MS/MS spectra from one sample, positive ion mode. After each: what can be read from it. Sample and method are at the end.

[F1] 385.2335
{303.2068 : 100.00 = C18H27N2O2+ (CH6O4 lost); 367.2230 : 73.93 = C19H31N2O5+ (H2O lost); 321.2174 : 47.49 = C18H29N2O3+ (CH2O2 + H2O lost); 234.1490 : 12.88 = C14H20NO2+; 252.1595 : 8.48 = C14H22NO3+; 116.0706 : 8.42 = C5H10NO2+; 304.1907 : 7.47 = C18H26NO3+ (CH7NO3 lost); 286.1804 : 5.41 = C18H24NO2+ (CH9NO4 lost); 276.1958 : 5.14 = C17H26NO2+; 216.1385 : 3.32; 350.1988 : 3.11; 305.2220 : 2.62; 236.1647 : 2.41; 274.1801 : 2.38}
Annotation: Likely formula C19H32N2O6 ([M+H]+, ion C19H33N2O6+). Estimated probability 0.77. Retention 5.2 min.

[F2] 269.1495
{84.0809 : 100.00 = C5H10N+; 223.1442 : 66.55 = C12H19N2O2+ (CH2O2 lost); 205.1344 : 25.34 = C12H17N2O+ (CH2O2 + H2O lost); 269.1509 : 16.00 = precursor; 178.1225 : 15.93 = C11H16NO+ (C2H5NO3 lost); 251.1233 : 5.58; 233.1170 : 4.08; 191.1062 : 3.13; 105.0699 : 3.02; 107.0855 : 2.96; 135.0802 : 2.93; 85.0648 : 2.90; 223.0994 : 2.76; 149.0961 : 2.76}
Annotation: Likely formula C13H20N2O4 ([M+H]+, ion C13H21N2O4+). Class: Carboxylic acids and derivatives. Estimated probability 0.93. Retention 4.4 min.
Chance of each structure for C13H20N2O4 [M+H]+: C#CC1CCOC1C(=O)NCCCCC(N)C(=O)O: 10% | none of these: 90%

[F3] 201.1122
{97.0648 : 100.00 = C6H9O+; 155.1066 : 90.53 = C9H15O2+ (CH2O2 lost); 113.0961 : 50.88 = C7H13O+ (C3H4O3 lost); 115.0753 : 38.75 = C6H11O2+ (C4H6O2 lost); 95.0855 : 32.10 = C7H11+; 143.0703 : 13.65 = C7H11O3+ (C3H6O lost); 137.0960 : 8.83 = C9H13O+ (CH2O2 + H2O lost); 123.0804 : 5.96; 86.0965 : 5.20; 151.0753 : 4.46 = C9H11O2+ (CH6O2 lost); 109.1012 : 3.81; 183.1021 : 3.78; 165.0910 : 2.73; 85.0649 : 2.07}
Annotation: Composition C10H17O4+; not identified further. May be an in-source fragment. Estimated probability 0.99. Retention 4.4 min.

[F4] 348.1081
{284.0915 : 100.00 = C16H14NO4+ (CH2O2 + H2O lost); 208.0604 : 60.40 = C10H10NO4+; 95.0492 : 36.59 = C6H7O+; 330.0979 : 30.34 = C17H16NO6+ (H2O lost); 256.0962 : 28.78 = C15H14NO3+ (C2H4O4 lost); 240.1018 : 26.35 = C15H14NO2+; 167.1066 : 26.28; 312.0869 : 23.97 = C17H14NO5+ (2 H2O lost); 268.0973 : 21.51 = C16H14NO3+ (CH4O4 lost); 317.1371 : 20.71; 164.0704 : 18.64 = C9H10NO2+; 149.0961 : 17.47 = C10H13O+; 330.1367 : 16.05; 107.0855 : 11.57 = C8H11+}
Annotation: Likely formula C17H17NO7 ([M+H]+, ion C17H18NO7+). Estimated probability 0.83. Retention 4.3 min.

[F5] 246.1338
{165.0910 : 100.00 = C10H13O2+ (CH7NO3 lost); 211.0964 : 56.35 = C11H15O4+ (H2O + NH3 lost); 147.0804 : 39.70 = C10H11O+ (CH9NO4 lost); 193.0858 : 28.44 = C11H13O3+ (2 H2O + NH3 lost); 171.1210 : 15.64; 100.0756 : 8.42; 144.0807 : 4.56; 119.0855 : 4.52 = C9H11+; 170.1175 : 3.91; 183.1015 : 3.84; 175.0752 : 3.65; 228.0649 : 2.70; 193.1221 : 2.66; 123.0803 : 2.55}
Annotation: Likely formula C11H16O5 ([M+NH4]+, ion C11H20NO5+). Estimated probability 0.96. Retention 4.2 min.

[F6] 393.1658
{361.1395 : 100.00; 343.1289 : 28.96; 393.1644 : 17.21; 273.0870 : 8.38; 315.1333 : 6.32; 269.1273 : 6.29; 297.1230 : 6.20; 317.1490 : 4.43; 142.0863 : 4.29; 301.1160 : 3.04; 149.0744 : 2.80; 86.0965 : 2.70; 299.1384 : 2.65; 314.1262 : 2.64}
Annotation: No annotation. Retention 4.5 min.

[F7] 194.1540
{149.0961 : 100.00 = C10H13O+ (C2H7N lost); 121.0647 : 45.48 = C8H9O+ (C4H11N lost); 120.0808 : 13.99 = C8H10N+ (C4H10O lost); 194.1532 : 7.48 = precursor; 153.0545 : 5.85; 148.0754 : 4.63; 125.0597 : 3.61; 111.0440 : 2.88; 176.0701 : 2.32; 135.0441 : 1.99; 166.0858 : 1.75; 87.0441 : 1.62; 91.0542 : 1.44; 166.1223 : 1.24}
Annotation: Likely formula C12H19NO ([M+H]+, ion C12H20NO+). Estimated probability 0.99. Retention 4.3 min.
Chance of each structure for C12H19NO [M+H]+: Para-Methoxy-N-ethylamphetamine, CCNC(C)Cc1ccc(OC)cc1: 46% | none of these: 54%

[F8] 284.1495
{267.1226 : 100.00 = C14H19O5+ (NH3 lost); 249.1121 : 82.71 = C14H17O4+ (H2O + NH3 lost); 231.1016 : 69.48 = C14H15O3+ (2 H2O + NH3 lost); 99.0440 : 45.87 = C5H7O2+; 151.0753 : 34.59 = C9H11O2+; 203.1064 : 33.62 = C13H15O2+ (CH7NO3 lost); 137.0596 : 19.90; 242.1287 : 18.82; 109.0647 : 17.54 = C7H9O+; 221.1173 : 13.82 = C13H17O3+ (CH5NO2 lost); 153.0545 : 13.20; 189.0908 : 12.94 = C12H13O2+ (C2H9NO3 lost); 213.0910 : 10.81 = C14H13O2+ (H9NO3 lost); 175.1115 : 10.46 = C12H15O+}
Annotation: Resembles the [M+NH4]+ spectrum of Ambrosic acid (C=C(C(=O)O)C1CC2(C)C(=O)CCC23OC1CC3C, m/z 282.1700); the precursor differs by +O -CH2. Formula C14H18O5, [M+NH4]+. The formula is firmer than the structure. Retention 4.7 min.

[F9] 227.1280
{167.0702 : 100.00 = C9H11O3+ (C3H8O lost); 163.0753 : 70.51 = C10H11O2+ (C2H8O2 lost); 135.0803 : 45.46; 107.0855 : 29.37 = C8H11+; 139.0753 : 26.17 = C8H11O2+ (C4H8O2 lost); 109.1012 : 23.49 = C8H13+; 97.0648 : 20.81 = C6H9O+; 123.0804 : 14.83; 151.1117 : 14.33 = C10H15O+ (C2H4O3 lost); 191.0701 : 12.99; 209.0811 : 11.98; 93.0699 : 7.66 = C7H9+; 121.0648 : 6.63 = C8H9O+; 121.1011 : 6.51}
Annotation: Composition C12H19O4+; not identified further. Estimated probability 1.00. Retention 4.7 min.

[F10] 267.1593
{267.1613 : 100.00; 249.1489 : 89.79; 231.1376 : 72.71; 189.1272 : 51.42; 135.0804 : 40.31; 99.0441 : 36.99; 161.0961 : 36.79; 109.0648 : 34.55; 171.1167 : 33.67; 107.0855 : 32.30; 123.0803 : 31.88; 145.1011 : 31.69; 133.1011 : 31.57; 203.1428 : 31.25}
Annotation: Not annotated. Retention 4.4 min.

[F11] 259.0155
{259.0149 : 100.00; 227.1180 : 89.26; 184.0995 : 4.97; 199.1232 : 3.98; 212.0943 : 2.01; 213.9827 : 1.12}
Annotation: Unknown. Retention 4.6 min.

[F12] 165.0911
{147.0804 : 100.00 = C10H11O+ (H2O lost); 119.0855 : 39.72 = C9H11+ (CH2O2 lost); 165.0909 : 37.62 = precursor; 91.0543 : 13.06 = C7H7+ (C3H6O2 lost); 123.0803 : 8.77; 137.0961 : 4.96 = C9H13O+ (CO lost); 105.0699 : 4.44 = C8H9+ (C2H4O2 lost); 137.0597 : 4.13 = C8H9O2+ (C2H4 lost); 95.0492 : 4.04 = C6H7O+ (C4H6O lost); 109.1012 : 3.66; 109.0649 : 3.56; 117.0699 : 3.54; 93.0699 : 3.53; 81.0700 : 3.24}
Annotation: Composition C10H13O2+; not identified further. Estimated probability 1.00. Retention 4.2 min.

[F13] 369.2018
{323.1965 : 100.00 = C17H27N2O4+ (CH2O2 lost); 369.2004 : 67.04 = precursor; 188.1307 : 23.36 = C12H16N2+•; 189.1234 : 11.82 = C8H17N2O3+; 305.1856 : 10.73 = C17H25N2O3+ (CH2O2 + H2O lost); 189.1387 : 10.10 = C12H17N2+; 172.0968 : 8.13 = C8H14NO3+; 95.0855 : 7.92 = C7H11+; 333.1797 : 7.83 = C18H25N2O4+ (2 H2O lost); 351.1427 : 5.51; 201.1400 : 5.43; 154.0861 : 4.62 = C8H12NO2+; 257.1859 : 4.46 = C13H25N2O3+; 99.0440 : 3.81}
Annotation: Likely formula C18H28N2O6 ([M+H]+, ion C18H29N2O6+). Estimated probability 0.96. Retention 4.4 min.

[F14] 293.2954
{222.2218 : 100.00 = C15H28N+ (C4H9N lost); 293.2951 : 94.97 = precursor; 154.1590 : 42.16 = C10H20N+; 138.1277 : 30.62 = C9H16N+; 84.0809 : 29.32 = C5H10N+; 225.2326 : 19.75 = C14H29N2+ (C5H8 lost); 223.2170 : 17.57 = C14H27N2+ (C5H10 lost); 140.1434 : 15.69 = C9H18N+; 155.1543 : 15.28 = C9H19N2+; 152.1435 : 14.20 = C10H18N+; 86.0965 : 13.94 = C5H12N+; 275.1318 : 12.18; 105.0700 : 9.70 = C8H9+; 275.2010 : 9.00}
Annotation: Composition C19H37N2+; not identified further. Estimated probability 1.00. Retention 5.1 min.

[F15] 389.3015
{389.3006 : 100.00 = precursor; 371.2906 : 25.46 = C20H39N2O4+ (H2O lost); 336.2535 : 20.61 = C20H34NO3+ (2 H2O + NH3 lost); 190.1438 : 18.49 = C9H20NO3+; 354.2639 : 18.07 = C20H36NO4+ (H2O + NH3 lost); 353.2801 : 12.96 = C20H37N2O3+ (2 H2O lost); 172.1332 : 8.33 = C9H18NO2+; 324.2538 : 6.62 = C19H34NO3+ (CH7NO2 lost); 181.1698 : 6.20 = C11H21N2+; 95.0856 : 6.05 = C7H11+; 137.0961 : 6.02 = C9H13O+; 371.1571 : 5.34; 154.1225 : 5.33 = C9H16NO+; 371.2522 : 4.78}
Annotation: Likely formula C20H40N2O5 ([M+H]+, ion C20H41N2O5+). Estimated probability 0.83. Retention 4.8 min.

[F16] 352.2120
{247.1694 : 100.00 = C16H23O2+; 163.1118 : 79.69 = C11H15O+; 334.2021 : 25.85 = C19H28NO4+ (H2O lost); 229.1588 : 23.72 = C16H21O+; 121.0648 : 23.17 = C8H9O+; 106.0499 : 21.04 = C3H8NO3+; 352.2122 : 20.32 = precursor; 135.0804 : 18.84; 219.1745 : 16.24 = C15H23O+; 145.1012 : 15.19; 187.1481 : 14.93 = C14H19+; 191.1066 : 10.26 = C12H15O2+; 135.1168 : 9.40 = C10H15+; 201.1637 : 9.11 = C15H21+}
Annotation: Likely formula C19H29NO5 ([M+H]+, ion C19H30NO5+). Estimated probability 0.85. Retention 5.3 min.

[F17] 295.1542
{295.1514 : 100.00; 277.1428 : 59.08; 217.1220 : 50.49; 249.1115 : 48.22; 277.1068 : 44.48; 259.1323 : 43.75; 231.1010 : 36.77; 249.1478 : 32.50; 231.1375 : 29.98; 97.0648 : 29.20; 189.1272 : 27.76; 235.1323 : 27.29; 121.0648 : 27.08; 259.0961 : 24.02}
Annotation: Unknown. Retention 5.2 min.

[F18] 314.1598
{246.1125 : 100.00 = C14H16NO3+ (CH8O3 lost); 218.1177 : 85.84 = C13H16NO2+ (C2H8O4 lost); 165.0910 : 72.07 = C10H13O2+; 282.1337 : 38.09 = C14H20NO5+ (CH4O lost); 193.0859 : 31.15 = C11H13O3+; 296.1404 : 27.03; 264.1231 : 26.88 = C14H18NO4+ (CH6O2 lost); 133.0647 : 21.07 = C9H9O+; 86.0601 : 9.16 = C4H8NO+; 200.1069 : 8.42 = C13H14NO+; 161.0598 : 8.16 = C10H9O2+; 151.0754 : 7.70 = C9H11O2+; 268.1443 : 6.52; 279.1225 : 5.94 = C15H19O5+ (H2O + NH3 lost)}
Annotation: Composition C15H24NO6+; not identified further. Estimated probability 0.99. Retention 4.9 min.

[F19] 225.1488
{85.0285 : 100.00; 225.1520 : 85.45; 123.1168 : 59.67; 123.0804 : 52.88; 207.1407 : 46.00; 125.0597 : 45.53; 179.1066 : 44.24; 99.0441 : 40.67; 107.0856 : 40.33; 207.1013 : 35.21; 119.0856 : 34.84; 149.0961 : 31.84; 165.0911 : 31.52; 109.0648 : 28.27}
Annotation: No annotation. Retention 5.0 min.

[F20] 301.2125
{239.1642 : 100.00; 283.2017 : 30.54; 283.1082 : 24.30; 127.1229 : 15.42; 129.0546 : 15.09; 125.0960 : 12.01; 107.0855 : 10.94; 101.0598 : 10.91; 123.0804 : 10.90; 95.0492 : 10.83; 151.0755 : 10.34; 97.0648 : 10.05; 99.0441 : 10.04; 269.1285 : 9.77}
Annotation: Unassigned. Retention 4.9 min.

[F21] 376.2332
{376.2330 : 100.00 = precursor; 236.1493 : 84.23 = C10H22NO5+; 358.2228 : 28.44 = C18H32NO6+ (H2O lost); 116.0706 : 23.45 = C5H10NO2+; 120.0808 : 21.17 = C8H10N+; 86.0965 : 18.08 = C5H12N+; 344.2072 : 14.72 = C17H30NO6+ (CH4O lost); 233.1651 : 14.23; 81.0701 : 14.05 = C6H9+; 344.1671 : 11.60; 144.1019 : 10.16 = C7H14NO2+; 358.1311 : 5.58; 109.0649 : 5.20 = C7H9O+; 358.1714 : 4.79}
Annotation: The ion is best explained as C18H34NO7+. Retention 4.5 min.

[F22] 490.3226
{103.0754 : 100.00 = C5H11O2+; 89.0598 : 83.89 = C4H9O2+; 177.1122 : 74.32 = C8H17O4+; 145.0859 : 50.78; 143.0703 : 42.04 = C7H11O3+; 97.0648 : 29.25 = C6H9O+; 127.0754 : 28.44 = C7H11O2+; 191.1277 : 27.66 = C9H19O4+; 473.2952 : 25.83 = C21H45O11+ (NH3 lost); 157.0861 : 21.61 = C8H13O3+; 265.1646 : 20.06 = C12H25O6+; 101.0598 : 19.21 = C5H9O2+; 95.0491 : 16.61 = C6H7O+; 85.0648 : 15.91 = C5H9O+}
Annotation: Likely formula C21H44O11 ([M+NH4]+, ion C21H48NO11+). Class: Organooxygen compounds. Estimated probability 0.99. Retention 5.1 min.

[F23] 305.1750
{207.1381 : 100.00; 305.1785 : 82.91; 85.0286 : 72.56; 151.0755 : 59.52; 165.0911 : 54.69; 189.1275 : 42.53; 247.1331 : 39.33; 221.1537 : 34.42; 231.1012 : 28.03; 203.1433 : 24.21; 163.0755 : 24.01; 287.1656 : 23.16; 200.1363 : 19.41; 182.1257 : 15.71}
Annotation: Unknown. Retention 5.3 min.

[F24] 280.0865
{280.0866 : 100.00 = precursor; 234.0808 : 53.91 = C10H12N5S+ (CH2O2 lost); 262.0765 : 46.95 = C11H12N5OS+ (H2O lost); 182.0496 : 27.27 = C6H8N5S+ (C5H6O2 lost); 99.0441 : 6.12 = C5H7O2+; 181.0415 : 5.00; 217.0545 : 3.86 = C10H9N4S+ (CH5NO2 lost); 262.1482 : 2.45; 165.0229 : 2.42 = C6H5N4S+; 134.0460 : 2.27 = C5H4N5+; 262.1070 : 2.15; 219.0562 : 1.95; 263.1267 : 1.88; 234.1129 : 1.86}
Annotation: Likely formula C11H13N5O2S ([M+H]+, ion C11H14N5O2S+). Class: Imidazopyrimidines. Estimated probability 0.97. Retention 5.1 min.
Chance of each structure for C11H13N5O2S [M+H]+: CSc1nc(NCC=C(C)C(=O)O)c2[nH]cnc2n1 (in silico): 22% | none of these: 78%

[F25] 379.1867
{335.1966 : 100.00 = C18H27N2O4+ (CO2 lost); 379.1858 : 76.61 = precursor; 361.1756 : 49.29 = C19H25N2O5+ (H2O lost); 180.1747 : 12.26 = C12H22N+; 317.1861 : 10.35 = C18H25N2O3+ (CH2O3 lost); 198.1852 : 10.05; 84.0809 : 5.62 = C5H10N+; 97.1012 : 5.48 = C7H13+; 110.0964 : 4.16 = C7H12N+; 138.0186 : 3.66; 107.0856 : 2.76; 361.1338 : 2.59; 95.0855 : 2.15; 343.1572 : 2.12}
Annotation: Ion formula probably C19H27N2O6+. Estimated probability 0.53. Retention 4.8 min.

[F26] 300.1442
{151.0754 : 100.00 = C9H11O2+; 133.0648 : 78.47 = C9H9O+; 104.0706 : 49.73 = C4H10NO2+; 86.0601 : 35.67 = C4H8NO+; 300.1486 : 32.06; 197.0807 : 29.69 = C10H13O4+; 139.0753 : 27.59 = C8H11O2+; 218.1176 : 24.94 = C13H16NO2+ (CH6O4 lost); 87.0442 : 17.98 = C4H7O2+; 179.0702 : 14.55 = C10H11O3+; 246.1125 : 10.91 = C14H16NO3+ (3 H2O lost); 265.1059 : 10.17; 105.0698 : 8.93 = C8H9+; 236.1273 : 8.62 = C13H18NO3+ (CH2O2 + H2O lost)}
Annotation: Composition C14H22NO6+; not identified further. Estimated probability 1.00. Retention 4.0 min.

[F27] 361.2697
{361.2692 : 100.00 = precursor; 308.2220 : 32.57 = C18H30NO3+ (2 H2O + NH3 lost); 343.2592 : 28.39 = C18H35N2O4+ (H2O lost); 190.1436 : 23.16 = C9H20NO3+; 326.2326 : 15.50 = C18H32NO4+ (H2O + NH3 lost); 172.1331 : 12.92 = C9H18NO2+; 325.2485 : 11.56 = C18H33N2O3+ (2 H2O lost); 154.1226 : 10.02 = C9H16NO+; 343.1652 : 9.85; 137.0961 : 7.93 = C9H13O+; 109.1012 : 6.70 = C8H13+; 153.1386 : 6.04 = C9H17N2+; 343.1271 : 5.47; 95.0855 : 5.32 = C7H11+}
Annotation: Likely formula C18H36N2O5 ([M+H]+, ion C18H37N2O5+). Estimated probability 0.77. Retention 4.0 min.

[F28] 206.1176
{206.1175 : 100.00 = precursor; 188.1068 : 35.18 = C12H14NO+ (H2O lost); 91.0542 : 29.81 = C7H7+; 146.0963 : 8.75 = C10H12N+ (C2H4O2 lost); 160.1118 : 6.62 = C11H14N+ (CH2O2 lost); 129.0698 : 4.69 = C10H9+ (C2H7NO2 lost); 143.0855 : 4.44 = C11H11+ (CH5NO2 lost); 160.0754 : 2.93 = C10H10NO+ (C2H6O lost); 188.0712 : 2.76; 85.0285 : 2.55 = C4H5O2+; 134.0963 : 2.13 = C9H12N+ (C3H4O2 lost); 171.0804 : 1.44 = C12H11O+ (H2O + NH3 lost); 99.0440 : 1.36; 110.0600 : 1.24}
Annotation: Composition C12H16NO2+; not identified further. May be an in-source fragment. Estimated probability 0.99. Retention 4.6 min.

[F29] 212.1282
{124.0757 : 100.00 = C7H10NO+ (C4H8O2 lost); 212.1280 : 18.85 = precursor; 138.0912 : 14.64 = C8H12NO+ (C3H6O2 lost); 194.1171 : 7.20 = C11H16NO2+ (H2O lost); 148.0838 : 7.03; 166.0948 : 6.89; 126.0912 : 5.68 = C7H12NO+ (C4H6O2 lost); 166.1225 : 5.08 = C10H16NO+ (CH2O2 lost); 176.1066 : 4.32 = C11H14NO+ (2 H2O lost); 87.0441 : 2.19; 194.1900 : 1.71; 166.1587 : 1.28; 96.0807 : 1.24; 120.0888 : 1.10}
Annotation: Composition C11H18NO3+; not identified further. Estimated probability 1.00. Retention 4.2 min.

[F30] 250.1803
{250.1805 : 100.00 = precursor; 232.1696 : 16.38 = C15H22NO+ (H2O lost); 189.1276 : 6.18 = C13H17O+ (C2H7NO lost); 232.0965 : 6.06; 190.1220 : 5.16 = C12H16NO+ (C3H8O lost); 204.1013 : 4.04; 232.1317 : 3.01; 121.0648 : 2.92 = C8H9O+; 232.0601 : 2.40; 218.1183 : 2.19; 190.0849 : 1.81; 204.0659 : 1.66; 218.1000 : 1.50; 162.0899 : 1.46}
Annotation: Likely formula C15H23NO2 ([M+H]+, ion C15H24NO2+). Estimated probability 0.92. Retention 4.8 min.
Chance of each structure for C15H23NO2 [M+H]+: N-Desmethyltramadol, CNCC1CCCCC1(O)c1cccc(OC)c1: 19% | N,O-Didesvenlafaxine, CNCC(c1ccc(O)cc1)C1(O)CCCCC1: 3% | none of these: 78%

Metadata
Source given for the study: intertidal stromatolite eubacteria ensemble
Instrument: Q Exactive
Preparation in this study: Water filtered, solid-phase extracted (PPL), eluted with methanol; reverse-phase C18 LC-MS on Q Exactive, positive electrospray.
Run details: method: C18 reverse phase, positive ESI, Q Exactive; site: S7; material: pool water (dissolved organic matter); setting: stromatolite barrage pool
Study: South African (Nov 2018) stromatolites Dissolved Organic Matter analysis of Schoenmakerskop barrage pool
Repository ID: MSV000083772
